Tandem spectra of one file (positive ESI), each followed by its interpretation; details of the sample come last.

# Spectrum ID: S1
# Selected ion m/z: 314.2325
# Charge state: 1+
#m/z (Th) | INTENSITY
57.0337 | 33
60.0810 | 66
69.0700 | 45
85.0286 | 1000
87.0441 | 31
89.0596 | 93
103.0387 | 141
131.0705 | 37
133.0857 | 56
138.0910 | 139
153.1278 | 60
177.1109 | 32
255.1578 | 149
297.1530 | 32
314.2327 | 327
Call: Level 3: CAR 10:1 | C17H31NO4 | [M+H]+. Double-bond position and branching are not determined. tR 7.2 min.
Peak formulas, by exact mass: 60.0810: C3H10N+; 69.0700: C5H9+; 85.0286: C4H5O2+; 103.0387: C4H7O3+; 138.0910: C8H12NO+; 153.1278: C10H17O+; 314.2327: precursor

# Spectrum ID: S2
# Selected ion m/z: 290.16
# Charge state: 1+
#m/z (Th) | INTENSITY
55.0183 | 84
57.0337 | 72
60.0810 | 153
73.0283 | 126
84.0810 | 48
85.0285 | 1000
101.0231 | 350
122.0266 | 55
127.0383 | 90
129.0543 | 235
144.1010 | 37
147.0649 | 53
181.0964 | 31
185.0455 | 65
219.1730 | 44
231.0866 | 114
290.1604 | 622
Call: Fragments are those of a acylcarnitine. Mass fits CAR 6:1;O2, C13H23NO6, as [M+H]+. tR 7.3 min.
Peak formulas, by exact mass: 55.0183: C3H3O+; 57.0337: C3H5O+; 60.0810: C3H10N+; 73.0283: C3H5O2+; 84.0810: C5H10N+; 85.0285: C4H5O2+; 101.0231: C4H5O3+; 127.0383: C6H7O3+; 129.0543: C6H9O3+; 147.0649: C6H11O4+; 231.0866: C10H15O6+; 290.1604: precursor

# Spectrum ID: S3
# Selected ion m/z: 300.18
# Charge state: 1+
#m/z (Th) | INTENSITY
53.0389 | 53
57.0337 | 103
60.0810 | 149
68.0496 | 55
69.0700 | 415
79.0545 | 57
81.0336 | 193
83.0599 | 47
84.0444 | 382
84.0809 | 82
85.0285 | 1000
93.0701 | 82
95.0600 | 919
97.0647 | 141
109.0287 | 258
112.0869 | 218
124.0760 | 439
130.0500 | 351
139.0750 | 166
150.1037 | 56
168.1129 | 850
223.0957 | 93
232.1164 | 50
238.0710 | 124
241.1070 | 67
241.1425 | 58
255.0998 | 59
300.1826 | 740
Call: acylcarnitine; CAR 8:2;O; C15H25NO5; [M+H]+. tR 7.3 min.
Peak formulas, by exact mass: 53.0389: C4H5+; 57.0337: C3H5O+; 60.0810: C3H10N+; 68.0496: C4H6N+; 69.0700: C5H9+; 79.0545: C6H7+; 81.0336: C5H5O+; 84.0444: C4H6NO+; 84.0809: C5H10N+; 85.0285: C4H5O2+; 93.0701: C7H9+; 109.0287: C6H5O2+; 124.0760: C7H10NO+; 130.0500: C5H8NO3+; 139.0750: C8H11O2+; 223.0957: C12H15O4+; 241.1070: C12H17O5+; 241.1425: C13H21O4+; 300.1826: precursor

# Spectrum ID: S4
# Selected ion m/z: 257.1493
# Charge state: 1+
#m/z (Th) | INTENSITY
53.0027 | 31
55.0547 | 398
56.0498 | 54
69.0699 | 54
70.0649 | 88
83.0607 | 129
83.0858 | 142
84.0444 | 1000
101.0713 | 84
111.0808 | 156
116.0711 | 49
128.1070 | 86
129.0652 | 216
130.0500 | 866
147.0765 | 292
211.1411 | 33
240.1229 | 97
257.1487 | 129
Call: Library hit: CCCCC=CC(=O)NC(CCC(N)=O)C(=O)O; C12H20N2O4; [M+H]+. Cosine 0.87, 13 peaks. tR 7.2 min.
Peak formulas, by exact mass: 55.0547: C4H7+; 69.0699: C5H9+; 83.0607: C4H7N2+; 83.0858: C6H11+; 84.0444: C4H6NO+; 101.0713: C4H9N2O+; 111.0808: C7H11O+; 128.1070: C7H14NO+; 129.0652: C5H9N2O2+; 130.0500: C5H8NO3+; 147.0765: C5H11N2O3+; 240.1229: C12H18NO4+; 257.1487: precursor

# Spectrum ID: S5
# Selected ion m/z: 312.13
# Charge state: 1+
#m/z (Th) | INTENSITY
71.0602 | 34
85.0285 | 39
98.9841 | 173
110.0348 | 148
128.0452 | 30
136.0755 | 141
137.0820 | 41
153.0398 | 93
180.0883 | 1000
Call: Level 3: C12H17N5O5 | [M+H]+ | N2,N2-Dimethylguanosine or isomer | CN(C)c1nc(=O)c2ncn(C3OC(CO)C(O)C3O)c2[nH]1. Compound class: Purine nucleosides. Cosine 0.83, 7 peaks. tR 7.6 min.
Peak formulas, by exact mass: 71.0602: C3H7N2+; 110.0348: C4H4N3O+; 128.0452: C4H6N3O2+; 137.0820: C6H9N4+; 153.0398: C5H5N4O2+; 180.0883: C7H10N5O+

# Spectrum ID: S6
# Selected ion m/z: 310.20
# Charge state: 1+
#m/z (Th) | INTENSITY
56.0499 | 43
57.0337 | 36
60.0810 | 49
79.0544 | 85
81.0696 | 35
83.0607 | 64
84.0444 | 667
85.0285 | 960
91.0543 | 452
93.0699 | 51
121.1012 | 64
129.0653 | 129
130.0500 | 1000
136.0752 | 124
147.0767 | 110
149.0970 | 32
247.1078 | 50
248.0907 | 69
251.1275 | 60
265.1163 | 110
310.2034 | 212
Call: Level 3: CAR 10:3 | C17H27NO4 | [M+H]+. tR 7.2 min.
Peak formulas, by exact mass: 56.0499: C3H6N+; 60.0810: C3H10N+; 79.0544: C6H7+; 84.0444: C4H6NO+; 85.0285: C4H5O2+; 91.0543: C7H7+; 93.0699: C7H9+; 121.1012: C9H13+; 130.0500: C5H8NO3+; 136.0752: C8H10NO+; 251.1275: C14H19O4+; 310.2034: precursor

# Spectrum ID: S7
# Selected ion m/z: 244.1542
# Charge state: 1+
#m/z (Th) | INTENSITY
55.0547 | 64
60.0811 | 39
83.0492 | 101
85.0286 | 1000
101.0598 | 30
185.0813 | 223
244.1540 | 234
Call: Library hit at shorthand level: CAR 5:1 | C12H22NO4 | [M]+. Compound class: acylcarnitine. tR 7.7 min.
Peak formulas, by exact mass: 55.0547: C4H7+; 60.0811: C3H10N+; 83.0492: C5H7O+; 85.0286: C4H5O2+; 101.0598: C5H9O2+; 185.0813: C9H13O4+; 244.1540: precursor

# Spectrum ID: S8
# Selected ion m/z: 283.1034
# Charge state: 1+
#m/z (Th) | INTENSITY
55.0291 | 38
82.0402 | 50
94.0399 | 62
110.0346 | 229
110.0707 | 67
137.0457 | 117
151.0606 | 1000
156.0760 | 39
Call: [M+H]+, C11H14N4O5, Cn1cnc2c(ncn2C2OC(CO)C(O)C2O)c1=O, 1-Methylinosine [level 2]. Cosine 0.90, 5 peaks. tR 7.7 min.
Peak formulas, by exact mass: 55.0291: C2H3N2+; 82.0402: C3H4N3+; 94.0399: C4H4N3+; 110.0346: C4H4N3O+

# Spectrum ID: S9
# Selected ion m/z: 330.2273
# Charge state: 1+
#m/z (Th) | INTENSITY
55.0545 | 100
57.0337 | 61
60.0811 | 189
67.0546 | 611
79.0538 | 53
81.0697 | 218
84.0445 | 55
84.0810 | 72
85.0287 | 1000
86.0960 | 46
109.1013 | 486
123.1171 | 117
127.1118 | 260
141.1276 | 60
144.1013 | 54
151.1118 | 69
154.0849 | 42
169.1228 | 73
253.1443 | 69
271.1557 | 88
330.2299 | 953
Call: Lipid: CAR 10:1;O (C17H31NO5, [M+H]+). tR 7.2 min.
Peak formulas, by exact mass: 55.0545: C4H7+; 57.0337: C3H5O+; 60.0811: C3H10N+; 67.0546: C5H7+; 79.0538: C6H7+; 81.0697: C6H9+; 84.0445: C4H6NO+; 84.0810: C5H10N+; 85.0287: C4H5O2+; 86.0960: C5H12N+; 109.1013: C8H13+; 123.1171: C9H15+; 127.1118: C8H15O+; 141.1276: C9H17O+; 144.1013: C7H14NO2+; 151.1118: C10H15O+; 169.1228: C10H17O2+; 253.1443: C14H21O4+; 330.2299: precursor

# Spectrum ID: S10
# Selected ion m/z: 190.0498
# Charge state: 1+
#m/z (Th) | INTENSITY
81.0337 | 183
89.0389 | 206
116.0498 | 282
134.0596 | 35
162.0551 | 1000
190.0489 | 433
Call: Level 2: Kynurenic acid | C10H7NO3 | [M+H]+ | O=C(O)c1cc(=O)c2ccccc2[nH]1. (Organoheterocyclic compounds > Quinolines and derivatives). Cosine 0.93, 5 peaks. tR 7.2 min.
Peak formulas, by exact mass: 89.0389: C7H5+; 116.0498: C8H6N+; 134.0596: C8H8NO+; 162.0551: C9H8NO2+; 190.0489: precursor

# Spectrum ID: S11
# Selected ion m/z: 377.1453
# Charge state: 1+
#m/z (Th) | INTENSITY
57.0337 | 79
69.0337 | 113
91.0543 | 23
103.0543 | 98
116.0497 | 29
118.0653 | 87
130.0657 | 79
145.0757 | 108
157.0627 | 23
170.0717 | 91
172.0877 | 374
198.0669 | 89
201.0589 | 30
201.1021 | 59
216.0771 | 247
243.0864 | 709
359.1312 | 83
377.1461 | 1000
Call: Putatively Riboflavin (C17H20N4O6, [M+H]+): C(O)(CO)C(O)C(O)Cn1c2nc(=O)[nH]c(=O)c-2nc2cc(C)c(C)cc21. Belongs to Organoheterocyclic compounds / Pteridines and derivatives. tR 7.7 min.
Peak formulas, by exact mass: 57.0337: C3H5O+; 69.0337: C4H5O+; 91.0543: C7H7+; 103.0543: C8H7+; 116.0497: C8H6N+; 118.0653: C8H8N+; 130.0657: C9H8N+; 145.0757: C9H9N2+; 170.0717: C10H8N3+; 172.0877: C10H10N3+; 198.0669: C11H8N3O+; 216.0771: C11H10N3O2+; 243.0864: C11H15O6+; 377.1461: precursor

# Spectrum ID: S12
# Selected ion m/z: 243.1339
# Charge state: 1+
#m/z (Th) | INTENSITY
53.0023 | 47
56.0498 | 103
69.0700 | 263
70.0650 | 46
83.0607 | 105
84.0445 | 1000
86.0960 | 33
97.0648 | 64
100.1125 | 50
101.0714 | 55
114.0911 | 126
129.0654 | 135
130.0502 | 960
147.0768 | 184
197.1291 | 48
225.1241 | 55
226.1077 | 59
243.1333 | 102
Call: Level 2: C11H18N2O4 | [M+H]+ | C(CC(NC(=O)C=CCCC)C(=O)O)C(N)=O. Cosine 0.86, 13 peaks. tR 7.2 min.
Peak formulas, by exact mass: 69.0700: C5H9+; 83.0607: C4H7N2+; 84.0445: C4H6NO+; 86.0960: C5H12N+; 97.0648: C6H9O+; 101.0714: C4H9N2O+; 114.0911: C6H12NO+; 129.0654: C5H9N2O2+; 130.0502: C5H8NO3+; 147.0768: C5H11N2O3+; 197.1291: C10H17N2O2+; 225.1241: C11H17N2O3+; 226.1077: C11H16NO4+; 243.1333: precursor

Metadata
Organism or sample type: Homo sapiens
Instrument: Q Exactive
Method: pHILIC, Q Exactive, positive mode MS/MS
Clinical group: resistant hypertension patients
Extract: chloroform/methanol/water (1:3:1)
Smoking: Smoker
Material: urine
Data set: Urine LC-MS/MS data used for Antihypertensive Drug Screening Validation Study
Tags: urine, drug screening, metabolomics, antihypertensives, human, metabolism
